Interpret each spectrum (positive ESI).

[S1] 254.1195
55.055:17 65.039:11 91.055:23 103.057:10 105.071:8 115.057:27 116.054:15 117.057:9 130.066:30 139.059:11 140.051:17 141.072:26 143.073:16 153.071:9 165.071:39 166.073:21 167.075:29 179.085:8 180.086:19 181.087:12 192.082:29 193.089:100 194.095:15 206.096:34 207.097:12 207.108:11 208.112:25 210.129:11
Ion C16H16NO2+, likely [M+H]+ of C16H15NO2; structure open. (p = 0.95). Observed at 0.9 min.
Assigned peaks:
  55.055 C4H7+
  65.039 C5H5+
  91.055 C7H7+
  105.071 C8H9+
  130.066 C9H8N+
  140.051 C10H6N+
  153.071 C12H9+
  165.071 C13H9+ (C3H7NO2 lost)
  179.085 C14H11+ (C2H5NO2 lost)
  206.096 C15H12N+ (CH4O2 lost)
  208.112 C15H14N+ (CH2O2 lost)
  210.129 C15H16N+ (CO2 lost)

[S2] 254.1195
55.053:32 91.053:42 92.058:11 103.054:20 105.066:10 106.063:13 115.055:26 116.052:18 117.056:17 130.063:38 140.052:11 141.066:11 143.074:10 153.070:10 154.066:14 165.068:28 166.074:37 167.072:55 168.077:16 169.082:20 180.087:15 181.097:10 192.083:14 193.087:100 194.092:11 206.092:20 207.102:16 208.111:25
Ion C16H16NO2+, likely [M+H]+ of C16H15NO2; structure open. (p = 0.94). Observed at 0.9 min.
Assigned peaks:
  55.053 C4H7+
  91.053 C7H7+
  103.054 C8H7+
  115.055 C9H7+
  153.070 C12H9+
  154.066 C11H8N+
  165.068 C13H9+ (C3H7NO2 lost)
  208.111 C15H14N+ (CH2O2 lost)

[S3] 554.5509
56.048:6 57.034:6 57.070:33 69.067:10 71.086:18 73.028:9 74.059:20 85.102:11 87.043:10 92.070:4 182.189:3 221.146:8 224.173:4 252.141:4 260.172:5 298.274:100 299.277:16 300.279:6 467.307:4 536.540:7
Formula only (level 4): C35H71NO3, [M+H]+. Observed at 4.9 min.
Assigned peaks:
  57.034 C3H5O+
  57.070 C4H9+
  71.086 C5H11+
  73.028 C3H5O2+
  74.059 C3H8NO+
  85.102 C6H13+
  87.043 C4H7O2+
  92.070 C3H10NO2+
  298.274 C18H36NO2+
  536.540 C35H70NO2+ (H2O lost)

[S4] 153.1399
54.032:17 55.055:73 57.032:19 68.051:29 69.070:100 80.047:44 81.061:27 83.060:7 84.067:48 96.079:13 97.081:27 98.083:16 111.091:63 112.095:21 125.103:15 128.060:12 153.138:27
Composition C9H17N2+; not identified further. (p = 1.00). Observed at 5.4 min.
Assigned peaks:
  54.032 C3H4N+ (C6H13N lost)
  55.055 C4H7+ (C5H10N2 lost)
  69.070 C5H9+ (C4H8N2 lost)
  83.060 C4H7N2+ (C5H10 lost)
  96.079 C6H10N+ (C3H7N lost)
  111.091 C6H11N2+ (C3H6 lost)
  153.138 C9H17N2+ (precursor)

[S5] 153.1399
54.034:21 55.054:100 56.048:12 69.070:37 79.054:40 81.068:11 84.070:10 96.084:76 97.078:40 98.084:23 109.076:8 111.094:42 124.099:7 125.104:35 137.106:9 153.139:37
Composition C9H17N2+; not identified further. (p = 1.00). Observed at 5.5 min.
Assigned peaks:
  54.034 C3H4N+ (C6H13N lost)
  55.054 C4H7+ (C5H10N2 lost)
  56.048 C3H6N+ (C6H11N lost)
  69.070 C5H9+ (C4H8N2 lost)
  79.054 C6H7+ (C3H10N2 lost)
  81.068 C6H9+ (C3H8N2 lost)
  109.076 C6H9N2+ (C3H8 lost)
  137.106 C8H13N2+ (CH4 lost)
  153.139 C9H17N2+ (precursor)

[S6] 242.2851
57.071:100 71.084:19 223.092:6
Composition C16H36N+; not identified further. (p = 1.00). Observed at 5.6 min.
Assigned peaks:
  57.071 C4H9+
  71.084 C5H11+

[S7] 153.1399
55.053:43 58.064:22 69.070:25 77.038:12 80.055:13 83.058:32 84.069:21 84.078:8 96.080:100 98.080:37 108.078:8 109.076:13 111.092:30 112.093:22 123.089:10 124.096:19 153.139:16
Composition C9H17N2+; not identified further. (p = 0.92). Observed at 5.7 min.
Assigned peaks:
  55.053 C4H7+ (C5H10N2 lost)
  58.064 C3H8N+ (C6H9N lost)
  69.070 C5H9+ (C4H8N2 lost)
  77.038 C6H5+ (C3H12N2 lost)
  96.080 C6H10N+ (C3H7N lost)
  109.076 C6H9N2+ (C3H8 lost)
  111.092 C6H11N2+ (C3H6 lost)
  153.139 C9H17N2+ (precursor)

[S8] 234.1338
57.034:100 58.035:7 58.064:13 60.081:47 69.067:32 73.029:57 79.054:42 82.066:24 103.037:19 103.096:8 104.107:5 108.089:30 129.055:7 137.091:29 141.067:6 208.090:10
Composition C10H20NO5+; not identified further. (p = 1.00). Observed at 5.8 min.
Possible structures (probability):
  C[N+](C)(C)CCOC(=O)C(O)CCC(=O)O as [M]+ (in silico), p=0.09
  Hydroxypropionylcarnitine, C[N+](C)(C)CC(CC(=O)[O-])OC(=O)CCO as [M+H]+, p=0.06
  something else, p=0.85
Assigned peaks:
  57.034 C3H5O+
  58.064 C3H8N+
  60.081 C3H10N+
  73.029 C3H5O2+
  79.054 C6H7+
  82.066 C5H8N+
  104.107 C5H14NO+
  129.055 C6H9O3+

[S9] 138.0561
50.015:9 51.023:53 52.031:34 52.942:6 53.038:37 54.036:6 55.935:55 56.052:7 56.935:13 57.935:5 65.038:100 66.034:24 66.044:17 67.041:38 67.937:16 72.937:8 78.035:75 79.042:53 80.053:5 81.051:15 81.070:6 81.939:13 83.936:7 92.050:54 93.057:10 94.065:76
Composition C7H8NO2+; not identified further. (p = 1.00). Observed at 6.1 min.
Assigned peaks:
  51.023 C4H3+ (C3H5NO2 lost)
  53.038 C4H5+ (C3H3NO2 lost)
  65.038 C5H5+ (C2H3NO2 lost)
  66.034 C4H4N+ (C3H4O2 lost)
  78.035 C5H4N+ (C2H4O2 lost)
  92.050 C6H6N+ (CH2O2 lost)
  94.065 C6H8N+ (CO2 lost)

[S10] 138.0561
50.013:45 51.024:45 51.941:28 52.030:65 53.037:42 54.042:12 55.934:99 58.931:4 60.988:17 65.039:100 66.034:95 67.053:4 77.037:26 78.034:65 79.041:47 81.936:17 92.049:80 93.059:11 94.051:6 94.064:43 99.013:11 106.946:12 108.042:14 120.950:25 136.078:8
Composition C7H8NO2+; not identified further. Class: Pyridines and derivatives. (p = 1.00). Observed at 6.7 min.
Assigned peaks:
  51.024 C4H3+ (C3H5NO2 lost)
  53.037 C4H5+ (C3H3NO2 lost)
  65.039 C5H5+ (C2H3NO2 lost)
  66.034 C4H4N+ (C3H4O2 lost)
  67.053 C5H7+ (C2HNO2 lost)
  78.034 C5H4N+ (C2H4O2 lost)
  92.049 C6H6N+ (CH2O2 lost)
  94.064 C6H8N+ (CO2 lost)

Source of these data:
Organism listed for the study: Marine sponges, algae and tunicates
Study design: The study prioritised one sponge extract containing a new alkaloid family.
Sample metadata: material: marine sponge n-BuOH extract; method: UPLC-QTOF MS/MS, Agilent 6545; extract: n-BuOH partition of EtOH extract
Data set: Marine Specimens Lab
